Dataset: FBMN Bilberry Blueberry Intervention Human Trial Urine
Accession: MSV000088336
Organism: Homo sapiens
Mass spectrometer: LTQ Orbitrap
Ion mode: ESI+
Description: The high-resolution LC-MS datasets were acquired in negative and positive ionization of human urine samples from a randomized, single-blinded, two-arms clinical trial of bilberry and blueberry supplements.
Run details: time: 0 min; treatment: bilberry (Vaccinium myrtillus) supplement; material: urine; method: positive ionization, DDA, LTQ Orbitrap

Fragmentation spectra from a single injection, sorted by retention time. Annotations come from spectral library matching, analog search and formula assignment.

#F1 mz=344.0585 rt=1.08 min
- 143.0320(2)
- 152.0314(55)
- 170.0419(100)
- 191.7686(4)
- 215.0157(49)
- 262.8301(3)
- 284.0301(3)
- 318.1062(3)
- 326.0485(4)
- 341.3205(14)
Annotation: C11H15NNaO10+; most likely C11H15NO10 as [M+Na]+. No structure assigned. Estimated probability 0.95.
Chance of each structure for C11H15NO10 [M+Na]+: O=C(O)CCC(NC(=O)CC(O)(CC(=O)O)C(=O)O)C(=O)O 0.16; O=C(O)CCC(NC(=O)C(O)(CC(=O)O)CC(=O)O)C(=O)O 0.05; NC(CCC(=O)OC(CC(=O)O)(CC(=O)O)C(=O)O)C(=O)O 0.05; NC(CCC(=O)O)C(=O)OC(CC(=O)O)(CC(=O)O)C(=O)O 0.04; not listed 0.70

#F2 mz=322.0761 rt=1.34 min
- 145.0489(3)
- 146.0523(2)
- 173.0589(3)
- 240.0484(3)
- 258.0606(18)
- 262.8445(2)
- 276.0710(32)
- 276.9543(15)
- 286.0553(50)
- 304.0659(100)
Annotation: Fragments: 304.0659 C11H14NO9+, 286.0553 C11H12NO8+, 276.0710 C10H14NO8+. C11H16NO10+; most likely C11H15NO10 as [M+H]+. No structure assigned. Class: Carboxylic acids and derivatives. Estimated probability 0.96.

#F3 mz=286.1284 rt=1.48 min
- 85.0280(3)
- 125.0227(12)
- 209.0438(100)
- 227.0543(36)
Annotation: Assigned ions: 227.0543 C10H11O6+, 209.0438 C10H9O5+, 125.0227 C6H5O3+. Formula only (level 4): ion C13H20NO6+; adduct uncertain.

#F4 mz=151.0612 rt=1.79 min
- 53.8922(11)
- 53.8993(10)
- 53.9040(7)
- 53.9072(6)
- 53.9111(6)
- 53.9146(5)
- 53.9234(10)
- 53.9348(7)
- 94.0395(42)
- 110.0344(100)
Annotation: Fragment formulas: 110.0344 C4H4N3O+, 94.0395 C4H4N3+. The ion is C6H7N4O+. Estimated probability 0.99.

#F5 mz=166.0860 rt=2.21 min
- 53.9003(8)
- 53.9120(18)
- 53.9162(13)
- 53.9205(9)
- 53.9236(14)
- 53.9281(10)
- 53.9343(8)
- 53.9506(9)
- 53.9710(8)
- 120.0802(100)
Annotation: C9H12NO2+; most likely C9H11NO2 as [M+H]+. No structure assigned. Estimated probability 0.96.

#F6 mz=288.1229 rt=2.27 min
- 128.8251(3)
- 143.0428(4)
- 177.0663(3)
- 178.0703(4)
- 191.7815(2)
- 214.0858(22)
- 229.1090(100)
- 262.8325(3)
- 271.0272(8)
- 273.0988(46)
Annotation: The ion is C16H18NO4+. Estimated probability 1.00.

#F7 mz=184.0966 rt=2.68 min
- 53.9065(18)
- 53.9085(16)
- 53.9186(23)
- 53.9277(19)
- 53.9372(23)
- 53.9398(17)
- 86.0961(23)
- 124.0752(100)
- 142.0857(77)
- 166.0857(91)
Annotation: The ion is C9H14NO3+. This ion alone may not settle the call. Estimated probability 0.98.

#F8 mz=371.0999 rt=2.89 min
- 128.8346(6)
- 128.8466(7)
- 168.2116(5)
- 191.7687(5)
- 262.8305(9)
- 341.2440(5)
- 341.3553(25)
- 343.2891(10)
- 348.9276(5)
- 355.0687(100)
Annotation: No confident match or formula.

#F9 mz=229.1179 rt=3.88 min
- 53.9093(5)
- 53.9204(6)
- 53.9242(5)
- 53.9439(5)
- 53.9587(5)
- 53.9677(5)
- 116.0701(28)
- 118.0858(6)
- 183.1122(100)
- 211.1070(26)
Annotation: Fragments: 183.1122 C9H15N2O2+, 116.0701 C5H10NO2+. C10H17N2O4+; most likely C10H16N2O4 as [M+H]+. No structure assigned. Class: Carboxylic acids and derivatives. Estimated probability 0.93.

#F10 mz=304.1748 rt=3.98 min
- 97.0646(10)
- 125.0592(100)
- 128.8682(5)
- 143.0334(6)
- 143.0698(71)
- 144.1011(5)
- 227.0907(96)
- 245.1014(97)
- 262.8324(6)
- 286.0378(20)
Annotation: Peaks explained: 245.1014 C11H17O6+, 227.0907 C11H15O5+, 143.0698 C7H11O3+, 125.0592 C7H9O2+. The ion is C14H26NO6+. Estimated probability 1.00.

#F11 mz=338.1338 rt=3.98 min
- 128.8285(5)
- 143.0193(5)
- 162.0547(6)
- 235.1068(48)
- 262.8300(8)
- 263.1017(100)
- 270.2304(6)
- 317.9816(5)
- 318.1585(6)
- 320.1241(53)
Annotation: Fragments: 320.1241 C15H18N3O5+, 263.1017 C13H15N2O4+. C15H20N3O6+; most likely C15H19N3O6 as [M+H]+. No structure assigned. Estimated probability 0.96.

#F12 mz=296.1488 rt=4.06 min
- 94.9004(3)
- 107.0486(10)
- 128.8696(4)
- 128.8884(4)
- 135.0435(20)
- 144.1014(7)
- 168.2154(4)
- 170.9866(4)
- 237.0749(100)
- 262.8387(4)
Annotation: Main product ions: 237.0749 C12H13O5+, 135.0435 C8H7O2+, 107.0486 C7H7O+. The ion is C15H22NO5+. Estimated probability 1.00.

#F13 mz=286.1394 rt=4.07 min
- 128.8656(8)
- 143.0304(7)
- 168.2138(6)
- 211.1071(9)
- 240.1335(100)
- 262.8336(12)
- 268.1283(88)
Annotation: Fragments: 268.1283 C12H18N3O4+, 240.1335 C11H18N3O3+. C12H20N3O5+; most likely C12H19N3O5 as [M+H]+. No structure assigned. Estimated probability 0.87.

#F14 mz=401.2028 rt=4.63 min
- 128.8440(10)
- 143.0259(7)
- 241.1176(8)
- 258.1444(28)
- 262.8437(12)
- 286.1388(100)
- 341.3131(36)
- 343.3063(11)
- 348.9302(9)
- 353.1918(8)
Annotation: No confident match or formula.

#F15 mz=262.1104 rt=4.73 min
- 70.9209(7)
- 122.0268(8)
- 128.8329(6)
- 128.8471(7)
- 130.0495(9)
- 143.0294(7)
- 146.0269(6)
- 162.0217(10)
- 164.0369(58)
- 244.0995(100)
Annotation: Main product ions: 244.0995 C11H18NO3S+, 164.0369 C5H10NO3S+, 162.0217 C5H8NO3S+, 146.0269 C5H8NO2S+, 130.0495 C5H8NO3+, 122.0268 C3H8NO2S+. Ion formula probably C11H20NO4S+. Estimated probability 0.68.
Chance of each structure for C11H19NO4S [M+H]+: 2-acetamido-3-(2-hydroxycyclohexyl)sulfanylpropanoic acid, CC(=O)NC(CSC1CCCCC1O)C(=O)O 0.20; not listed 0.80

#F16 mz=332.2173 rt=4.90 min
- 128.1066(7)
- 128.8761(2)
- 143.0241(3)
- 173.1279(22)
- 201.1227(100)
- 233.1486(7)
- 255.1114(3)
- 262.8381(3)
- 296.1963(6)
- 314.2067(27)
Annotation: Main product ions: 314.2067 C15H28N3O4+, 296.1963 C15H26N3O3+, 233.1486 C10H21N2O4+, 201.1227 C9H17N2O3+, 173.1279 C8H17N2O2+, 128.1066 C7H14NO+. C15H30N3O5+; most likely C15H29N3O5 as [M+H]+. No structure assigned. Estimated probability 0.82.
Chance of each structure for C15H29N3O5 [M+H]+: Ser-Ile-Ile, CCC(C)C(NC(=O)C(NC(=O)C(N)CO)C(C)CC)C(=O)O 0.17; Ser-Leu-Leu, CC(C)CC(NC(=O)C(CC(C)C)NC(=O)C(N)CO)C(=O)O 0.12; Ser-Ile-Leu, CCC(C)C(NC(=O)C(N)CO)C(=O)NC(CC(C)C)C(=O)O 0.11; Thr-Val-Leu, CC(C)CC(NC(=O)C(NC(=O)C(N)C(C)O)C(C)C)C(=O)O 0.08; Ser-Leu-Ile, CCC(C)C(NC(=O)C(CC(C)C)NC(=O)C(N)CO)C(=O)O 0.07; not listed 0.45

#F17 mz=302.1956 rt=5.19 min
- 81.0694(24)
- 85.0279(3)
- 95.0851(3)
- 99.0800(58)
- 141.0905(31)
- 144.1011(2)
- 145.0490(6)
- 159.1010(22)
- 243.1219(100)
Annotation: Fragment formulas: 243.1219 C12H19O5+, 141.0905 C8H13O2+, 99.0800 C6H11O+, 81.0694 C6H9+. The ion is C15H28NO5+. Estimated probability 1.00.

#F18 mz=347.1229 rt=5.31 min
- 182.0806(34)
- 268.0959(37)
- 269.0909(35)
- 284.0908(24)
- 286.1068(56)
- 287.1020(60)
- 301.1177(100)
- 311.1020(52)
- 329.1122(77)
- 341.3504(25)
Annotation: Peaks explained: 329.1122 C17H17N2O5+, 311.1020 C17H15N2O4+, 301.1177 C16H17N2O4+, 287.1020 C15H15N2O4+, 286.1068 C16H16NO4+, 268.0959 C16H14NO3+. C17H19N2O6+; most likely C17H18N2O6 as [M+H]+. No structure assigned. Estimated probability 0.77.

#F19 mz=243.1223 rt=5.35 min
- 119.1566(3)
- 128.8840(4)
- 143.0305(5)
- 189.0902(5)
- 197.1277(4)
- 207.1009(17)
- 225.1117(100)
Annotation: Fragments: 225.1117 C12H17O4+, 207.1009 C12H15O3+, 189.0902 C12H13O2+. C12H19O5+; most likely C12H18O5 as [M+H]+. No structure assigned. Estimated probability 0.94.

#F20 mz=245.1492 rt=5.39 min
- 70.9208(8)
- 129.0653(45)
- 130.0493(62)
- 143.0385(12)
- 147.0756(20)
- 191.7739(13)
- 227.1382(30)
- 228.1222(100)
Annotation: C11H21N2O4+; most likely C11H20N2O4 as [M+H]+. No structure assigned. Class: Carboxylic acids and derivatives. Estimated probability 0.99.
Chance of each structure for C11H20N2O4 [M+H]+: isocaproylglutamine, CC(C)CCC(=O)NC(CCC(N)=O)C(=O)O 0.08; hexanoylglutamine, CCCCCC(=O)NC(CCC(N)=O)C(=O)O 0.07; not listed 0.85

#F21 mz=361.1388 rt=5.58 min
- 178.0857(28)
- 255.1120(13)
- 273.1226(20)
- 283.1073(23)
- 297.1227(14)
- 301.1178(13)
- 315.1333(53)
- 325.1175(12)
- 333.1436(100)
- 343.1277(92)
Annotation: Peaks explained: 343.1277 C18H19N2O5+, 333.1436 C17H21N2O5+, 315.1333 C17H19N2O4+, 283.1073 C16H15N2O3+, 273.1226 C15H17N2O3+, 178.0857 C10H12NO2+. C18H21N2O6+; most likely C18H20N2O6 as [M+H]+. No structure assigned. Estimated probability 0.91.

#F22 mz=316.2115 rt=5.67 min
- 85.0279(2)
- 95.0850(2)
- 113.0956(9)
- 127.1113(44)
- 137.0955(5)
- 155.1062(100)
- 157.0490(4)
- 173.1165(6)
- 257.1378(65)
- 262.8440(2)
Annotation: Main product ions: 257.1378 C13H21O5+, 155.1062 C9H15O2+. The ion is C16H30NO5+. Estimated probability 0.99.

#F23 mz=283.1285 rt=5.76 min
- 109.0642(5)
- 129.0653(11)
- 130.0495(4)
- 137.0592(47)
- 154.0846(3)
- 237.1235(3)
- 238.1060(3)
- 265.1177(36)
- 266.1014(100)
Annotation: Fragment formulas: 266.1014 C13H16NO5+, 265.1177 C13H17N2O4+, 137.0592 C8H9O2+, 129.0653 C5H9N2O2+. C13H19N2O5+; most likely C13H18N2O5 as [M+H]+. No structure assigned. Estimated probability 0.93.

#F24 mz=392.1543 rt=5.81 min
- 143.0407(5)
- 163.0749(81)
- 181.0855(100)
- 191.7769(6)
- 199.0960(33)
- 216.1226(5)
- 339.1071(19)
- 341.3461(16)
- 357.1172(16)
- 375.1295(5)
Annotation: Fragments: 339.1071 C16H19O8+, 199.0960 C10H15O4+, 181.0855 C10H13O3+, 163.0749 C10H11O2+. C16H26NO10+; most likely C16H22O10 as [M+NH4]+. No structure assigned. Estimated probability 0.98.

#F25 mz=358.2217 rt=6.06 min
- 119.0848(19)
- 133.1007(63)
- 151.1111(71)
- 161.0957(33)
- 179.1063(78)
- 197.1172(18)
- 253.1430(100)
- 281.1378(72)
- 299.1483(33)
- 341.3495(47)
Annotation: Main product ions: 281.1378 C15H21O5+, 253.1430 C14H21O4+, 179.1063 C11H15O2+, 161.0957 C11H13O+, 151.1111 C10H15O+, 133.1007 C10H13+. The ion is C18H32NO6+. Estimated probability 0.99.

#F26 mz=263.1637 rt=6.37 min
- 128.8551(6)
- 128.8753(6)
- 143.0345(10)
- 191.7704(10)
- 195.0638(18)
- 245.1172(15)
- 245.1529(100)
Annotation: The ion is C16H23O3+. Estimated probability 0.99.

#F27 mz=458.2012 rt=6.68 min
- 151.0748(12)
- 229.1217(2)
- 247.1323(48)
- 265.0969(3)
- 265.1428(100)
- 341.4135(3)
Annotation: Peaks explained: 265.1428 C15H21O4+, 247.1323 C15H19O3+, 151.0748 C9H11O2+. C21H32NO10+; most likely C21H28O10 as [M+NH4]+. No structure assigned. Class: Organooxygen compounds. Estimated probability 0.98.
Chance of each structure for C21H28O10 [M+NH4]+: gamma-CEHC glucuronide, Cc1c(OC2OC(C(=O)O)C(O)C(O)C2O)cc2c(c1C)OC(C)(CCC(=O)O)CC2 0.20; not listed 0.80

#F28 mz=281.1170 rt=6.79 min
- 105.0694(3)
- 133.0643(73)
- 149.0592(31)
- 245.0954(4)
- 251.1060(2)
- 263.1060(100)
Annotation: Fragment formulas: 263.1060 C18H15O2+, 133.0643 C9H9O+. The ion is C18H17O3+. Estimated probability 0.98.
Chance of each structure for C18H18O4 [M+H-H2O]+: Enterolactone, O=C1OCC(Cc2cccc(O)c2)C1Cc1cccc(O)c1 0.30; not listed 0.70

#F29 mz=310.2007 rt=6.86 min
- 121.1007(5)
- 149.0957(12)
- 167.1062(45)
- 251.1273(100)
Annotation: The ion is C17H28NO4+. Estimated probability 0.99.

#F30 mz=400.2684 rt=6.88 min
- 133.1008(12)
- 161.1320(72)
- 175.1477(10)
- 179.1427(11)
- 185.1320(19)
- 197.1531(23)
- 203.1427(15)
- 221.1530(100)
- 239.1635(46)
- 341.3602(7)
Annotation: Fragment formulas: 239.1635 C14H23O3+, 221.1530 C14H21O2+, 161.1320 C12H17+. The ion is C21H38NO6+. Estimated probability 1.00.

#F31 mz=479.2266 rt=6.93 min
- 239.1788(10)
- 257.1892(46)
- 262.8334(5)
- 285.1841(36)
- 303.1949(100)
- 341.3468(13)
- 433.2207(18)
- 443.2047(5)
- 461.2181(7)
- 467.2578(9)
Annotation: Fragment formulas: 443.2047 C25H31O7+, 433.2207 C24H33O7+, 303.1949 C19H27O3+, 285.1841 C19H25O2+, 257.1892 C18H25O+, 239.1788 C18H23+. The ion is C25H35O9+. Estimated probability 0.99.
Chance of each structure for C25H34O9 [M+H]+: 4-Hadg, CC12CCC3C(CCC4=C(OC5OC(C(=O)O)C(O)C(O)C5O)C(=O)CCC43C)C1CCC2=O 0.20; not listed 0.80

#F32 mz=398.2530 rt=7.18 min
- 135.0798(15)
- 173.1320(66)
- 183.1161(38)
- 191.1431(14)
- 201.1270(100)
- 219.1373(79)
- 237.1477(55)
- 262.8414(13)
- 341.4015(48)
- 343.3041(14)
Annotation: The ion is C21H36NO6+. Estimated probability 0.98.

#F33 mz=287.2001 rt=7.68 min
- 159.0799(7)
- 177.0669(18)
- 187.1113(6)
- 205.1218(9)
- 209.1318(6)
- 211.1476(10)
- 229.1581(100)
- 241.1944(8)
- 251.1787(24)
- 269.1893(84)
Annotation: Peaks explained: 269.1893 C19H25O+, 251.1787 C19H23+, 229.1581 C16H21O+. The ion is C19H27O2+. Estimated probability 1.00.

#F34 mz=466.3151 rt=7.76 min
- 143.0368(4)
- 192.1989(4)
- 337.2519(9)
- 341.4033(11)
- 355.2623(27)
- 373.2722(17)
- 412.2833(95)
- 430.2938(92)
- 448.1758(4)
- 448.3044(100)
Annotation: The precursor loses H2O (water) to 448.3044, H4O2 (two waters) to 430.2938. C26H43NO6, seen as [M+H]+. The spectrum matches glycocholic acid, C12CC(O)C3(C)C(C(C)CCC(O)=NCC(=O)O)CCC3C1C(O)CC1CC(O)CCC12C (MSI level 2).

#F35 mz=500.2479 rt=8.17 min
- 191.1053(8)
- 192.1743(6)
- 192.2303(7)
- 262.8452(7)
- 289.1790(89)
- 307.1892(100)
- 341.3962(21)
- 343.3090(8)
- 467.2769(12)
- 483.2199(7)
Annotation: Main product ions: 307.1892 C18H27O4+, 289.1790 C18H25O3+. C24H38NO10+; most likely C24H34O10 as [M+NH4]+. No structure assigned. Estimated probability 0.95.

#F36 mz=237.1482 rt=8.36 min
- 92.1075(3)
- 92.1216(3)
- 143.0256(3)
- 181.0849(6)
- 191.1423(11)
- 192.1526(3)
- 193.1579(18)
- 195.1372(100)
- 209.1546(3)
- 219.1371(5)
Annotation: Assigned ions: 219.1371 C14H19O2+, 195.1372 C12H19O2+, 193.1579 C13H21O+, 191.1423 C13H19O+, 181.0849 C10H13O3+. The ion is C14H21O3+. Estimated probability 0.99.

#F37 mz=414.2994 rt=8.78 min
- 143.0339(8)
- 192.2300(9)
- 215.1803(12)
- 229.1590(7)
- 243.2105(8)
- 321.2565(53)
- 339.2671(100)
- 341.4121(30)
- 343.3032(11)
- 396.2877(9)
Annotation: Main product ions: 396.2877 C26H38NO2+, 339.2671 C24H35O+, 321.2565 C24H33+. The ion is C26H40NO3+. Class: Steroids and steroid derivatives. Estimated probability 0.99.

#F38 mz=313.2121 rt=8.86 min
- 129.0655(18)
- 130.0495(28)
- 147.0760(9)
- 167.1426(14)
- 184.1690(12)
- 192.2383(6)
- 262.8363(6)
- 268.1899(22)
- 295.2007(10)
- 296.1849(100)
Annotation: Main product ions: 296.1849 C16H26NO4+, 268.1899 C15H26NO3+, 130.0495 C5H8NO3+. C16H29N2O4+; most likely C16H28N2O4 as [M+H]+. No structure assigned. Estimated probability 0.77.
